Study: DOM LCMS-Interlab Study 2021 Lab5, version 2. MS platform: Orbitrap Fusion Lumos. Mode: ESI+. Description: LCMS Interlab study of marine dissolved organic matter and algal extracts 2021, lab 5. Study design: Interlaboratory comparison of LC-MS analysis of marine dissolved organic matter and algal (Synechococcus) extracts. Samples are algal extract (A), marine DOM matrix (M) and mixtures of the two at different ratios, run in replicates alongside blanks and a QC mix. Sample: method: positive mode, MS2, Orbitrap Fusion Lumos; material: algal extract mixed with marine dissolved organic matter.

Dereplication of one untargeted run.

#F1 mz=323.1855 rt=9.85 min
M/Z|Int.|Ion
291.1588|100.0|C17H23O4+ (CH4O lost)
263.1639|93.5|C16H23O3+ (C2H4O2 lost)
323.1847|26.6|C18H27O5+ (precursor)
207.1013|13.5|C12H15O3+
291.1953|12.5|
95.0852|7.2|C7H11+
81.0695|6.3|C6H9+
249.1481|6.1|C15H21O3+ (C3H6O2 lost)
165.0908|5.6|C10H13O2+
133.1009|5.0|C10H13+
273.1847|4.9|
305.2105|4.7|
123.0801|4.6|C8H11O+
119.0853|4.6|C9H11+
121.1009|4.5|C9H13+
107.0853|4.3|C8H11+
69.0696|4.2|C5H9+
137.0958|4.1|C9H13O+
Assignment: C18H27O5+; most likely C18H26O5 as [M+H]+. No structure assigned.

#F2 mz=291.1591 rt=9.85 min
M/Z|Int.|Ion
263.1638|100.0|C16H23O3+ (CO lost)
291.1585|86.6|C17H23O4+ (precursor)
273.1845|44.7|
231.1375|44.1|C15H19O2+ (C2H4O2 lost)
121.1008|31.1|C9H13+
119.0852|30.5|C9H11+
93.0695|29.5|C7H9+
107.0852|26.8|C8H11+
259.1689|25.5|
95.0852|25.3|C7H11+
81.0695|24.0|C6H9+
133.1009|23.6|C10H13+
207.1012|22.9|C12H15O3+ (C5H8O lost)
135.1165|21.8|C10H15+
171.1165|21.6|C13H15+
109.1008|21.4|C8H13+
157.1008|21.4|C12H13+
145.1008|21.3|C11H13+
Assignment: Composition C17H23O4+; not identified further.

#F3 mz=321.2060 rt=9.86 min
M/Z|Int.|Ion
321.2049|100.0|C19H29O4+ (precursor)
219.1377|48.5|C14H19O2+
289.1796|32.8|C18H25O3+ (CH4O lost)
191.1427|22.5|C13H19O+
97.0281|16.8|C5H5O2+
303.1951|13.5|C19H27O3+ (H2O lost)
95.0852|11.0|C7H11+
121.1009|8.9|C9H13+
81.0696|8.5|C6H9+
261.1846|8.3|C17H25O2+ (C2H4O2 lost)
107.0852|8.2|C8H11+
135.1166|7.8|C10H15+
93.0696|7.4|C7H9+
109.1009|7.4|C8H13+
119.0852|7.2|C9H11+
163.1114|7.1|C11H15O+
145.1009|6.6|C11H13+
177.1271|6.5|C12H17O+
Assignment: Composition C19H29O4+; not identified further.
